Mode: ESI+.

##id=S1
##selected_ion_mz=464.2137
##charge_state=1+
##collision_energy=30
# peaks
• 85.0291 (100) = C4H5O2+
• 91.0400 (13) = C3H7O3+
• 97.0293 (21) = C5H5O2+
• 127.0394 (43) = C6H7O3+
• 145.0501 (74) = C6H9O4+
• 163.0604 (18) = C6H11O5+
• 173.8184 (11)
• 292.3647 (12)
• 300.6825 (11)
• 323.7708 (12)
• 391.0294 (12)
• 397.0005 (13)
Annotation: Likely formula C20H30O11 ([M+NH4]+, ion C20H34NO11+).
Possible structures for C20H30O11 [M+NH4]+ (probability): OCC1OC(OCC2OC(OCCc3ccccc3)C(O)C(O)C2O)C(O)C(O)C1O: 0.13 | Phenethyl sophoroside, OCC1OC(OC2C(OCCc3ccccc3)OC(CO)C(O)C2O)C(O)C(O)C1O: 0.07 | something else: 0.80

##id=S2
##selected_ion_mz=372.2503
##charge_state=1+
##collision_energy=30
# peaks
• 100.0765 (3)
• 100.1128 (7) = C6H14N+
• 111.0451 (3)
• 128.0710 (9) = C6H10NO2+
• 182.1548 (5) = C11H20NO+
• 209.1655 (4)
• 210.1494 (100) = C12H20NO2+
• 227.1757 (10) = C12H23N2O2+
• 228.1601 (21) = C12H22NO3+
• 245.1860 (8)
• 337.2126 (18)
• 354.2393 (3)
• 355.2224 (3)
Annotation: Likely formula C18H33N3O5 ([M+H]+, ion C18H34N3O5+).

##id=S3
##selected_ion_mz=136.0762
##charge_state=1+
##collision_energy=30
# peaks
• 54.9747 (3)
• 55.9491 (3)
• 59.9257 (4)
• 60.0043 (4)
• 65.9915 (3)
• 67.9878 (3)
• 90.9906 (3)
• 91.0549 (100) = C7H7+ (loss of CH3NO)
• 94.0102 (3)
• 113.8515 (3)
• 136.0758 (24) = C8H10NO+ precursor
Annotation: The ion is C8H10NO+.

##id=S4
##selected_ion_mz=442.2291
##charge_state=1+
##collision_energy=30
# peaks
• 59.0002 (6)
• 60.8942 (11)
• 80.0147 (5)
• 81.8764 (5)
• 85.0291 (100) = C4H5O2+
• 91.0397 (14) = C3H7O3+
• 96.8665 (7)
• 97.0290 (22) = C5H5O2+
• 107.8711 (7)
• 109.0290 (10) = C6H5O2+
• 127.0393 (43) = C6H7O3+
• 127.8919 (7)
• 145.0497 (64) = C6H9O4+
• 163.0603 (16) = C6H11O5+
• 223.1387 (7)
• 247.7731 (6)
• 265.2858 (6)
• 289.1352 (6)
• 341.8293 (6)
• 356.9371 (6)
• 407.7525 (6)
• 418.1530 (6)
Annotation: Likely formula C18H32O11 ([M+NH4]+, ion C18H36NO11+). Likely class: Fatty Acyls.

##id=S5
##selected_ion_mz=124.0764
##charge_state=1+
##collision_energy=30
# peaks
• 55.0552 (2)
• 61.0164 (4)
• 70.8790 (2)
• 75.0201 (2)
• 79.0550 (24) = C6H7+ (loss of CH3NO)
• 80.0505 (3) = C5H6N+ (loss of C2H4O)
• 81.0580 (19)
• 81.0706 (18) = C6H9+ (loss of HNCO)
• 82.9221 (2)
• 83.0612 (13)
• 85.0522 (2)
• 87.0370 (3)
• 94.0658 (8) = C6H8N+ (loss of CH2O)
• 96.0450 (2)
• 96.0814 (63) = C6H10N+ (loss of CO)
• 106.0656 (13) = C7H8N+ (loss of H2O)
• 107.0503 (3) = C7H7O+ (loss of NH3)
• 107.0611 (3)
• 109.8902 (2)
• 117.1069 (2)
• 120.8951 (2)
• 124.0760 (100) = C7H10NO+ precursor
Annotation: The ion is C7H10NO+.
